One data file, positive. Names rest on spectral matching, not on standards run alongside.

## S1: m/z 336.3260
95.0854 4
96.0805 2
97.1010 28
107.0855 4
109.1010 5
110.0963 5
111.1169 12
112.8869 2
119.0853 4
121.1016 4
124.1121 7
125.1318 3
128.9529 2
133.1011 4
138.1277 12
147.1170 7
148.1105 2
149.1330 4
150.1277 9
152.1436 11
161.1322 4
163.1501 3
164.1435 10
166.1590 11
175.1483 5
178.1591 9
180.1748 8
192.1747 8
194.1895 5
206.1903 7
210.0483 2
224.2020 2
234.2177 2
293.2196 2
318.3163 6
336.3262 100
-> Ion C22H42NO+, likely [M+H]+ of C22H41NO; structure open. Estimated probability 0.80. Elutes at 30.2 min.
Peaks:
95.0854: C7H11+
96.0805: C6H10N+
97.1010: C7H13+
107.0855: C8H11+
109.1010: C8H13+
110.0963: C7H12N+
111.1169: C8H15+
119.0853: C9H11+
121.1016: C9H13+
124.1121: C8H14N+
125.1318: C9H17+
133.1011: C10H13+
138.1277: C9H16N+
147.1170: C11H15+
149.1330: C11H17+
150.1277: C10H16N+
152.1436: C10H18N+
161.1322: C12H17+
164.1435: C11H18N+
166.1590: C11H20N+
175.1483: C13H19+
178.1591: C12H20N+
180.1748: C12H22N+
192.1747: C13H22N+
194.1895: C13H24N+
206.1903: C14H24N+
318.3163: C22H40N+
336.3262: C22H42NO+ (precursor)

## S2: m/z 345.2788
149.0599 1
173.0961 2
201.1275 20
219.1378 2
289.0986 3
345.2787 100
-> Composition C23H37O2+; not identified further. Estimated probability 0.97. Elutes at 30.5 min.
Peaks:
149.0599: C9H9O2+
173.0961: C12H13O+
201.1275: C14H17O+
219.1378: C14H19O2+
345.2787: C23H37O2+ (precursor)

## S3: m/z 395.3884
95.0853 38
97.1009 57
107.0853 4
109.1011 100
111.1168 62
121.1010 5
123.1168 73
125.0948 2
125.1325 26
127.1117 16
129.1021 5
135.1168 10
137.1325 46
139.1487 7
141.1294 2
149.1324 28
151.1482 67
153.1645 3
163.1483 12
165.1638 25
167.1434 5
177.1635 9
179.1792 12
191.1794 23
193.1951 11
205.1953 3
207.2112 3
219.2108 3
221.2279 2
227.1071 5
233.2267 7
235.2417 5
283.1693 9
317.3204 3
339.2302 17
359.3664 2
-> Ion C26H51O2+, likely [M+H]+ of C26H50O2; structure open. Estimated probability 0.80. Elutes at 31.2 min.
Peaks:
95.0853: C7H11+
97.1009: C7H13+
107.0853: C8H11+
109.1011: C8H13+
111.1168: C8H15+
121.1010: C9H13+
123.1168: C9H15+
125.1325: C9H17+
127.1117: C8H15O+
135.1168: C10H15+
137.1325: C10H17+
139.1487: C10H19+
149.1324: C11H17+
151.1482: C11H19+
163.1483: C12H19+
165.1638: C12H21+
167.1434: C11H19O+
177.1635: C13H21+
179.1792: C13H23+
191.1794: C14H23+
193.1951: C14H25+
235.2417: C17H31+

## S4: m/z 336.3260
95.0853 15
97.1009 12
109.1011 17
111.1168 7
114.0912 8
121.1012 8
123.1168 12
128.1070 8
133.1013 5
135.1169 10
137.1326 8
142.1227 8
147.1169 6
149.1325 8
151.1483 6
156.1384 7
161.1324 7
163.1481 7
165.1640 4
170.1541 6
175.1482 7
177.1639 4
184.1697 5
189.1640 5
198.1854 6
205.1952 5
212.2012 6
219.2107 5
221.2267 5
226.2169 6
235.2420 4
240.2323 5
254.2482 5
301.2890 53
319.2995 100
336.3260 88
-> Composition C22H42NO+; not identified further. Estimated probability 0.99. Elutes at 32.6 min.
Peaks:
95.0853: C7H11+
97.1009: C7H13+
109.1011: C8H13+
111.1168: C8H15+
114.0912: C6H12NO+
121.1012: C9H13+
123.1168: C9H15+
128.1070: C7H14NO+
133.1013: C10H13+
135.1169: C10H15+
137.1326: C10H17+
142.1227: C8H16NO+
147.1169: C11H15+
149.1325: C11H17+
151.1483: C11H19+
156.1384: C9H18NO+
161.1324: C12H17+
163.1481: C12H19+
165.1640: C12H21+
170.1541: C10H20NO+
175.1482: C13H19+
177.1639: C13H21+
184.1697: C11H22NO+
198.1854: C12H24NO+
205.1952: C15H25+
212.2012: C13H26NO+
219.2107: C16H27+
221.2267: C16H29+
226.2169: C14H28NO+
235.2420: C17H31+
240.2323: C15H30NO+
254.2482: C16H32NO+
301.2890: C22H37+
319.2995: C22H39O+
336.3260: C22H42NO+ (precursor)

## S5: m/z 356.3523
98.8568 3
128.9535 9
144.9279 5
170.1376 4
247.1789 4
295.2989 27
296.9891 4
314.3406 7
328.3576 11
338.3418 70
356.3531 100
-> Composition C22H46NO2+; not identified further. Estimated probability 0.98. Elutes at 33.7 min.
Possible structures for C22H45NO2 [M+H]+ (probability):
0.12 6-(hexadecylamino)hexanoic acid, CCCCCCCCCCCCCCCCNCCCCCC(=O)O
0.88 something else
Peaks:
295.2989: C20H39O+
314.3406: C20H44NO+
328.3576: C21H46NO+
338.3418: C22H44NO+
356.3531: C22H46NO2+ (precursor)

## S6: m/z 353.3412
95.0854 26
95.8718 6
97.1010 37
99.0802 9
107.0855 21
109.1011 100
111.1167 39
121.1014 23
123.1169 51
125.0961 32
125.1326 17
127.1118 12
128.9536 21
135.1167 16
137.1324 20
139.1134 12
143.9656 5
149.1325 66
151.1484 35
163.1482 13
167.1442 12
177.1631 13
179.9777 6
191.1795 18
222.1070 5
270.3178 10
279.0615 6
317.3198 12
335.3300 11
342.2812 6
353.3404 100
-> Ion C23H45O2+, likely [M+H]+ of C23H44O2; structure open. Estimated probability 0.89. Elutes at 33.8 min.
Peaks:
95.0854: C7H11+
97.1010: C7H13+
99.0802: C6H11O+
107.0855: C8H11+
109.1011: C8H13+
111.1167: C8H15+
121.1014: C9H13+
123.1169: C9H15+
125.0961: C8H13O+
125.1326: C9H17+
127.1118: C8H15O+
135.1167: C10H15+
137.1324: C10H17+
149.1325: C11H17+
151.1484: C11H19+
163.1482: C12H19+
177.1631: C13H21+
191.1795: C14H23+
317.3198: C23H41+
335.3300: C23H43O+
353.3404: C23H45O2+ (precursor)

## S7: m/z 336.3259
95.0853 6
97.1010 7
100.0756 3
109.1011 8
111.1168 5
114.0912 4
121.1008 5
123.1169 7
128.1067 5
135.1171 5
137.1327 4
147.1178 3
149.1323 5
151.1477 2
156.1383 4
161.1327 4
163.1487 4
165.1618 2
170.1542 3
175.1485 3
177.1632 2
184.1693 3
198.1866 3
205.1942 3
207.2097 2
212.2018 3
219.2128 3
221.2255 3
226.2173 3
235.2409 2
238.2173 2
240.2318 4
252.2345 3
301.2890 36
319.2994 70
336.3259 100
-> Composition C22H42NO+; not identified further. Estimated probability 0.98. Elutes at 34.0 min.
Peaks:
95.0853: C7H11+
97.1010: C7H13+
100.0756: C5H10NO+
109.1011: C8H13+
111.1168: C8H15+
114.0912: C6H12NO+
121.1008: C9H13+
123.1169: C9H15+
128.1067: C7H14NO+
135.1171: C10H15+
137.1327: C10H17+
147.1178: C11H15+
149.1323: C11H17+
156.1383: C9H18NO+
161.1327: C12H17+
163.1487: C12H19+
175.1485: C13H19+
184.1693: C11H22NO+
205.1942: C15H25+
212.2018: C13H26NO+
221.2255: C16H29+
240.2318: C15H30NO+
301.2890: C22H37+
319.2994: C22H39O+
336.3259: C22H42NO+ (precursor)

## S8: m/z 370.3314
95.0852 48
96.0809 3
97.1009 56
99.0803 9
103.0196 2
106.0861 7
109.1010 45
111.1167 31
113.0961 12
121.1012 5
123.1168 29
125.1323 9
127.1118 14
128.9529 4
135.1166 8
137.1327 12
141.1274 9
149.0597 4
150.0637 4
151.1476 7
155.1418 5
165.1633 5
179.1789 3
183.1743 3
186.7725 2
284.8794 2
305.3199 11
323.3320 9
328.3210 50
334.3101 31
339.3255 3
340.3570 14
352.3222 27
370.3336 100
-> Ion C22H44NO3+, likely [M+H]+ of C22H43NO3; structure open. Estimated probability 0.95. Elutes at 34.1 min.
Peaks:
95.0852: C7H11+
96.0809: C6H10N+
97.1009: C7H13+
99.0803: C6H11O+
106.0861: C4H12NO2+
109.1010: C8H13+
111.1167: C8H15+
113.0961: C7H13O+
121.1012: C9H13+
123.1168: C9H15+
125.1323: C9H17+
127.1118: C8H15O+
135.1166: C10H15+
137.1327: C10H17+
141.1274: C9H17O+
151.1476: C11H19+
165.1633: C12H21+
179.1789: C13H23+
183.1743: C12H23O+
328.3210: C20H42NO2+
334.3101: C22H40NO+
352.3222: C22H42NO2+
370.3336: C22H44NO3+ (precursor)

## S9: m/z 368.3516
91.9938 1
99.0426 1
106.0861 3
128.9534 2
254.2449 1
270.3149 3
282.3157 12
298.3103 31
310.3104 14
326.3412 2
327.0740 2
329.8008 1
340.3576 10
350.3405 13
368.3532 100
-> Composition C23H46NO2+; not identified further. Estimated probability 0.99. Elutes at 34.5 min.
Peaks:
106.0861: C4H12NO2+
270.3149: C18H40N+
282.3157: C19H40N+
298.3103: C19H40NO+
310.3104: C20H40NO+
326.3412: C21H44NO+
340.3576: C22H46NO+
350.3405: C23H44NO+
368.3532: C23H46NO2+ (precursor)

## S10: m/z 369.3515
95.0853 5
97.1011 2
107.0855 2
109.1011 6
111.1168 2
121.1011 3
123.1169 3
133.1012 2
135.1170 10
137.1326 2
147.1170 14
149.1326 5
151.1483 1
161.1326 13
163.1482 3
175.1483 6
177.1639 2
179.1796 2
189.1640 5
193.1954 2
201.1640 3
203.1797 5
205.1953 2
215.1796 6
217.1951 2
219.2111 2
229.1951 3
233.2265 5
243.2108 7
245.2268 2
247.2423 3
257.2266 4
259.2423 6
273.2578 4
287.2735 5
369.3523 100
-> Composition C27H45+; not identified further. Likely class: Steroids and steroid derivatives. Estimated probability 1.00. Elutes at 35.5 min.
Peaks:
95.0853: C7H11+
97.1011: C7H13+
107.0855: C8H11+
109.1011: C8H13+
111.1168: C8H15+
121.1011: C9H13+
123.1169: C9H15+
133.1012: C10H13+
135.1170: C10H15+
137.1326: C10H17+
147.1170: C11H15+
149.1326: C11H17+
151.1483: C11H19+
161.1326: C12H17+
163.1482: C12H19+
175.1483: C13H19+
177.1639: C13H21+
179.1796: C13H23+
189.1640: C14H21+
193.1954: C14H25+
201.1640: C15H21+
203.1797: C15H23+
205.1953: C15H25+
215.1796: C16H23+
217.1951: C16H25+
219.2111: C16H27+
229.1951: C17H25+
233.2265: C17H29+
243.2108: C18H27+
245.2268: C18H29+
247.2423: C18H31+
257.2266: C19H29+
259.2423: C19H31+
273.2578: C20H33+
287.2735: C21H35+
369.3523: C27H45+ (precursor)

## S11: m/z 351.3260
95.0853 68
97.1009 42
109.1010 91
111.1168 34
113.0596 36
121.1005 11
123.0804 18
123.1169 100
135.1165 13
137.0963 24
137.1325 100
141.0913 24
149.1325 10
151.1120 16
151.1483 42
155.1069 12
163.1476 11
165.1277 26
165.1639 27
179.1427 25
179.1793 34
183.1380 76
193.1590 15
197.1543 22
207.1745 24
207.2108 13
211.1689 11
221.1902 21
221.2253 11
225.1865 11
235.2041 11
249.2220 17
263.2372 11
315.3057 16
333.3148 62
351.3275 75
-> Composition C23H43O2+; not identified further. Estimated probability 0.98. Elutes at 35.7 min.
Peaks:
95.0853: C7H11+
97.1009: C7H13+
109.1010: C8H13+
111.1168: C8H15+
113.0596: C6H9O2+
121.1005: C9H13+
123.0804: C8H11O+
123.1169: C9H15+
135.1165: C10H15+
137.0963: C9H13O+
137.1325: C10H17+
141.0913: C8H13O2+
149.1325: C11H17+
151.1120: C10H15O+
151.1483: C11H19+
155.1069: C9H15O2+
163.1476: C12H19+
165.1277: C11H17O+
165.1639: C12H21+
179.1427: C12H19O+
179.1793: C13H23+
183.1380: C11H19O2+
193.1590: C13H21O+
197.1543: C12H21O2+
207.1745: C14H23O+
207.2108: C15H27+
211.1689: C13H23O2+
221.1902: C15H25O+
249.2220: C17H29O+
263.2372: C18H31O+
315.3057: C23H39+
333.3148: C23H41O+
351.3275: C23H43O2+ (precursor)

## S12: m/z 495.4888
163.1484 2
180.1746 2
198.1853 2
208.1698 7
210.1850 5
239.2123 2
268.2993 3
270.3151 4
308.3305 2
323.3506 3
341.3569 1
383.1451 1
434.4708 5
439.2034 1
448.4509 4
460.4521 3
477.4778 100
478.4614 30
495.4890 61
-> Ion C31H63N2O2+, likely [M+H]+ of C31H62N2O2; structure open. Estimated probability 0.92. Elutes at 35.9 min.
Peaks:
208.1698: C13H22NO+
210.1850: C13H24NO+
434.4708: C30H60N+
477.4778: C31H61N2O+
478.4614: C31H60NO2+
495.4890: C31H63N2O2+ (precursor)

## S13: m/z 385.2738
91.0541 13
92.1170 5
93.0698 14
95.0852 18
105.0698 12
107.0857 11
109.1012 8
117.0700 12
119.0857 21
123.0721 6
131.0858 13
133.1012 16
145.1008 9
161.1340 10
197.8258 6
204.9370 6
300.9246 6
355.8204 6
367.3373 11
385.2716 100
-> Composition C25H37O3+; not identified further. Estimated probability 0.96. Elutes at 36.2 min.
Peaks:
91.0541: C7H7+
93.0698: C7H9+
95.0852: C7H11+
105.0698: C8H9+
107.0857: C8H11+
109.1012: C8H13+
117.0700: C9H9+
119.0857: C9H11+
131.0858: C10H11+
133.1012: C10H13+
145.1008: C11H13+
385.2716: C25H37O3+ (precursor)

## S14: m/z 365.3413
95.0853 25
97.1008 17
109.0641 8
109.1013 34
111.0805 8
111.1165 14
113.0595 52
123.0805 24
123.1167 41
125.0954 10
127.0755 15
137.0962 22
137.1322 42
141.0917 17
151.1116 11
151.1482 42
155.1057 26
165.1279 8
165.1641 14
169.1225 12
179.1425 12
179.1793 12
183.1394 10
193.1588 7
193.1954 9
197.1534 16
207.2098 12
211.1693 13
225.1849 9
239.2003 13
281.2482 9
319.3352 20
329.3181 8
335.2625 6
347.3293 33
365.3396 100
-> Composition C24H45O2+; not identified further. Estimated probability 0.96. Elutes at 36.5 min.
Peaks:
95.0853: C7H11+
97.1008: C7H13+
109.0641: C7H9O+
109.1013: C8H13+
111.0805: C7H11O+
111.1165: C8H15+
113.0595: C6H9O2+
123.0805: C8H11O+
123.1167: C9H15+
125.0954: C8H13O+
127.0755: C7H11O2+
137.0962: C9H13O+
137.1322: C10H17+
141.0917: C8H13O2+
151.1116: C10H15O+
151.1482: C11H19+
155.1057: C9H15O2+
165.1279: C11H17O+
165.1641: C12H21+
169.1225: C10H17O2+
179.1425: C12H19O+
179.1793: C13H23+
193.1588: C13H21O+
193.1954: C14H25+
197.1534: C12H21O2+
207.2098: C15H27+
211.1693: C13H23O2+
225.1849: C14H25O2+
239.2003: C15H27O2+
281.2482: C18H33O2+
319.3352: C23H43+
347.3293: C24H43O+
365.3396: C24H45O2+ (precursor)

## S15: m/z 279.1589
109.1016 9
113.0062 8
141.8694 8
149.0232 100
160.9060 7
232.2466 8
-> Ion C16H23O4+, likely [M+H]+ of C16H22O4; structure open. Likely class: Benzene and substituted derivatives. Estimated probability 0.97. Elutes at 38.6 min.
Possible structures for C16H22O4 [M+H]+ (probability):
0.30 Dibutyl phthalate, CCCCOC(=O)c1ccccc1C(=O)OCCCC
0.06 Diisobutyl phthalate, CC(C)COC(=O)c1ccccc1C(=O)OCC(C)C
0.04 Octyl hydrogen phthalate, CCCCCCCCOC(=O)c1ccccc1C(=O)O
0.60 something else
Peaks:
109.1016: C8H13+
149.0232: C8H5O3+

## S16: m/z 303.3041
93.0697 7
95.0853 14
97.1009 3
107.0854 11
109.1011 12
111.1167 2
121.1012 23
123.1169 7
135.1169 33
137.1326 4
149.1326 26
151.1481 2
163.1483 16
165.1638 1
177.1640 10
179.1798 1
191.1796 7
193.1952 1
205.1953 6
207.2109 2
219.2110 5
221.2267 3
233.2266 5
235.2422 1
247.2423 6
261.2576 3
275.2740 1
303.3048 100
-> Composition C22H39+; not identified further. Estimated probability 1.00. Elutes at 38.7 min.
Possible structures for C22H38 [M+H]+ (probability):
0.11 CCC=CCC=CCC=CCC=CCCCCCCCCC (in silico)
0.89 something else
Peaks:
93.0697: C7H9+
95.0853: C7H11+
97.1009: C7H13+
107.0854: C8H11+
109.1011: C8H13+
111.1167: C8H15+
121.1012: C9H13+
123.1169: C9H15+
135.1169: C10H15+
137.1326: C10H17+
149.1326: C11H17+
151.1481: C11H19+
163.1483: C12H19+
165.1638: C12H21+
177.1640: C13H21+
191.1796: C14H23+
205.1953: C15H25+
207.2109: C15H27+
219.2110: C16H27+
221.2267: C16H29+
233.2266: C17H29+
235.2422: C17H31+
247.2423: C18H31+
261.2576: C19H33+
303.3048: C22H39+ (precursor)

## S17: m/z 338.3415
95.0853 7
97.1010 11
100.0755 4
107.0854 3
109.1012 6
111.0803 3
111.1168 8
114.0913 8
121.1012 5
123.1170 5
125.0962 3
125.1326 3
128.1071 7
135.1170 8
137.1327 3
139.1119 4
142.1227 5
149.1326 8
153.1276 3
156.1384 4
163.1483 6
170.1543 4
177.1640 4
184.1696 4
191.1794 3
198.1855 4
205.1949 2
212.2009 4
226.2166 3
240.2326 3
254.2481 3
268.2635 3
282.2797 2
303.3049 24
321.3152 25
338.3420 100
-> C22H43NO, seen as [M+H]+: FA 22:1 amide. (fatty acid amide). Elutes at 40.4 min.
Peaks:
97.1010: C7H13+
109.1012: C8H13+
111.1168: C8H15+
114.0913: C6H12NO+
121.1012: C9H13+
123.1170: C9H15+
125.1326: C9H17+
128.1071: C7H14NO+
135.1170: C10H15+
137.1327: C10H17+
139.1119: C9H15O+
142.1227: C8H16NO+
149.1326: C11H17+
153.1276: C10H17O+
156.1384: C9H18NO+
163.1483: C12H19+
170.1543: C10H20NO+
177.1640: C13H21+
184.1696: C11H22NO+
198.1855: C12H24NO+
212.2009: C13H26NO+
226.2166: C14H28NO+
240.2326: C15H30NO+
254.2481: C16H32NO+
268.2635: C17H34NO+
282.2797: C18H36NO+
303.3049: C22H39+
321.3152: C22H41O+
338.3420: C22H44NO+ (precursor)

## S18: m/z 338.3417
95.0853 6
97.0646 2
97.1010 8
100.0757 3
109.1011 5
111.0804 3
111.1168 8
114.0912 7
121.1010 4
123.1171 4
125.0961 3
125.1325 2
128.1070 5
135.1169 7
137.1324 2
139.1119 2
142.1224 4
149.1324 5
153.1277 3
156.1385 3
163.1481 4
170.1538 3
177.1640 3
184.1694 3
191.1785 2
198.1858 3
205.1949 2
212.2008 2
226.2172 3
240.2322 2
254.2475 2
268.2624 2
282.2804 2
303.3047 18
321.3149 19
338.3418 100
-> FA 22:1 amide, C22H43NO, [M+H]+ (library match). Elutes at 41.4 min.
Peaks:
97.1010: C7H13+
109.1011: C8H13+
111.1168: C8H15+
114.0912: C6H12NO+
121.1010: C9H13+
123.1171: C9H15+
125.1325: C9H17+
128.1070: C7H14NO+
135.1169: C10H15+
137.1324: C10H17+
139.1119: C9H15O+
142.1224: C8H16NO+
149.1324: C11H17+
153.1277: C10H17O+
156.1385: C9H18NO+
163.1481: C12H19+
170.1538: C10H20NO+
177.1640: C13H21+
184.1694: C11H22NO+
198.1858: C12H24NO+
212.2008: C13H26NO+
226.2172: C14H28NO+
240.2322: C15H30NO+
254.2475: C16H32NO+
268.2624: C17H34NO+
303.3047: C22H39+
321.3149: C22H41O+
338.3418: C22H44NO+ (precursor)

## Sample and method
Organism: Homo sapiens
Acquired on: LTQ Orbitrap Velos
Sample metadata: time: 36 h; treatment: mock infection (no virus); method: lipidomics LC-MS/MS, positive mode, HSS T3, LTQ Orbitrap Velos; material: primary lung fibroblasts
Dataset: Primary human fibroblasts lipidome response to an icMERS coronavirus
